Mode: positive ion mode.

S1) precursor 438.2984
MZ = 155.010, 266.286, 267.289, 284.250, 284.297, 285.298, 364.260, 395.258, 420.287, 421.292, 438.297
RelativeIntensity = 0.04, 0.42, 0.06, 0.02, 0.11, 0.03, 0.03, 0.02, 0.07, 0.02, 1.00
assignment = C3H8O5P+, C18H36N+, -, -, C18H38NO+, -, C18H39NO4P+, -, C21H43NO5P+, -, C21H45NO6P+ (precursor)
Annotation?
[M+H]+ of C21H44NO6P. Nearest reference: LPE O-16:1; the fit is partial. RT = 7.7 min

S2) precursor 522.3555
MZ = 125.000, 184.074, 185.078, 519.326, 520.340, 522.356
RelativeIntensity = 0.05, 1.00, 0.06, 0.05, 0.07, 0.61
assignment = C2H6O4P+, -, -, -, -, C26H53NO7P+ (precursor)
What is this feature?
Lipid: LPC 18:1 (C26H52NO7P, [M+H]+). Double-bond position and branching are not determined. RT = 7.5 min

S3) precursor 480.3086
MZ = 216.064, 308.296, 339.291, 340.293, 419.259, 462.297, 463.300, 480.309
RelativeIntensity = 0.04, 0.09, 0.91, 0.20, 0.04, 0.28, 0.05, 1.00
assignment = -, C20H38NO+, C21H39O3+, -, C21H40O6P+, C23H45NO6P+, -, C23H47NO7P+ (precursor)
Annotation?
Lipid: LPE 18:1 (C23H46NO7P, [M+H]+). RT = 7.6 min

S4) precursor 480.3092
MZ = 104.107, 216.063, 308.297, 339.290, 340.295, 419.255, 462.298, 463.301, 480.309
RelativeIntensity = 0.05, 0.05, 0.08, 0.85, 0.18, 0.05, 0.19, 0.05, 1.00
assignment = -, -, C20H38NO+, C21H39O3+, -, C21H40O6P+, C23H45NO6P+, -, C23H47NO7P+ (precursor)
Best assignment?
Level 3: LPE 18:1 | C23H46NO7P | [M+H]+. RT = 7.7 min

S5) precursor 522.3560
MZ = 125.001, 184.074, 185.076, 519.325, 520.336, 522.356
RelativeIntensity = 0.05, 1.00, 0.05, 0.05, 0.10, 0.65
assignment = C2H6O4P+, -, -, -, -, C26H53NO7P+ (precursor)
Identity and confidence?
The ion is C26H53NO7P+. Confidence 1.00. RT = 7.5 min

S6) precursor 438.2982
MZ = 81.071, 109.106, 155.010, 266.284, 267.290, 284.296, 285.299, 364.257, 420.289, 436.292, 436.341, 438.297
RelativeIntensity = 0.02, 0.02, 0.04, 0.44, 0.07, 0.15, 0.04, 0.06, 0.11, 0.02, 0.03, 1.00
assignment = C6H9+, -, C3H8O5P+, C18H36N+, -, C18H38NO+, -, C18H39NO4P+, C21H43NO5P+, -, -, C21H45NO6P+ (precursor)
What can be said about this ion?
[M+H]+ of C21H44NO6P. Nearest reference: LPE O-16:1; the fit is partial. The chain is known only by its carbons and double bonds. RT = 7.6 min

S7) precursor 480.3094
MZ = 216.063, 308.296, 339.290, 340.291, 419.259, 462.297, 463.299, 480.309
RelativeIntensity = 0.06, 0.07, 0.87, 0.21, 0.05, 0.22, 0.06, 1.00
assignment = -, C20H38NO+, C21H39O3+, -, C21H40O6P+, C23H45NO6P+, -, C23H47NO7P+ (precursor)
What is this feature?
Lipid: LPE 18:1 (C23H46NO7P, [M+H]+). RT = 7.6 min

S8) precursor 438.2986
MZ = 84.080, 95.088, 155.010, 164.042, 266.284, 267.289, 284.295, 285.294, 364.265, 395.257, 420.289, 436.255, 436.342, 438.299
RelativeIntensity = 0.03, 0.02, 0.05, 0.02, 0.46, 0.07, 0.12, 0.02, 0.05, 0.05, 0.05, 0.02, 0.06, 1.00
assignment = C5H10N+, -, C3H8O5P+, -, C18H36N+, -, C18H38NO+, -, -, -, -, -, -, C21H45NO6P+ (precursor)
What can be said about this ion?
Tentative: LPE O-16:1 (C21H44NO6P, [M+H]+). RT = 7.7 min

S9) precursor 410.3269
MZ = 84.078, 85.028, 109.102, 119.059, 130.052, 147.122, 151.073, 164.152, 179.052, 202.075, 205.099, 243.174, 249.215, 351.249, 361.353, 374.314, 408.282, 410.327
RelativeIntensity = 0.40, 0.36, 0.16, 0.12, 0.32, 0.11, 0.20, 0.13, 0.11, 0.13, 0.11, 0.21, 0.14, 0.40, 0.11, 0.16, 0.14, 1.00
assignment = -, C4H5O2+, C8H13+, -, -, -, C9H11O2+, -, -, -, -, -, -, C21H35O4+, -, -, -, C24H44NO4+ (precursor)
What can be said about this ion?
Level 3: CAR 17:2 | C24H43NO4 | [M+H]+. RT = 7.7 min

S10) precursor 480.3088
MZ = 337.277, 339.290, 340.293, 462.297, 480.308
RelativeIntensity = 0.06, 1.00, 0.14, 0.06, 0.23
assignment = C21H37O3+, C21H39O3+, -, C23H45NO6P+, C23H47NO7P+ (precursor)
Best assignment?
Fragments are those of a lysophosphatidylethanolamine. Mass fits LPE 18:1, C23H46NO7P, as [M+H]+. The chain is known only by its carbons and double bonds. RT = 7.5 min

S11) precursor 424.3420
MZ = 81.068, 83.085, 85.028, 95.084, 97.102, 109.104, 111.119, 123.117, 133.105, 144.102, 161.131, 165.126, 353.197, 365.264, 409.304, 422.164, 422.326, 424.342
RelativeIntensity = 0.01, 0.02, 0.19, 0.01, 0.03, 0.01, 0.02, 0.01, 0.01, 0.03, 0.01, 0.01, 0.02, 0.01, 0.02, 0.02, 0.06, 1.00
assignment = -, C6H11+, C4H5O2+, C7H11+, C7H13+, -, -, C9H15+, -, C7H14NO2+, C12H17+, C11H17O+, -, C22H37O4+, -, -, -, C25H46NO4+ (precursor)
Which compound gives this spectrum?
Level 3: CAR 18:2 | C25H45NO4 | [M+H]+. RT = 7.6 min

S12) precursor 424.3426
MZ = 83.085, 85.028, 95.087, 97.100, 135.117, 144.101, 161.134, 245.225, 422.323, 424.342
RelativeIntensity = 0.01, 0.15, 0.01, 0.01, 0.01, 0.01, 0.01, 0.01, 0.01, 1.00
assignment = C6H11+, C4H5O2+, C7H11+, C7H13+, C10H15+, C7H14NO2+, -, C18H29+, -, C25H46NO4+ (precursor)
What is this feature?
The ion is C25H46NO4+. Confidence 1.00. RT = 7.6 min

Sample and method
Organism or sample type: Mus musculus
Instrument: maXis
Preparation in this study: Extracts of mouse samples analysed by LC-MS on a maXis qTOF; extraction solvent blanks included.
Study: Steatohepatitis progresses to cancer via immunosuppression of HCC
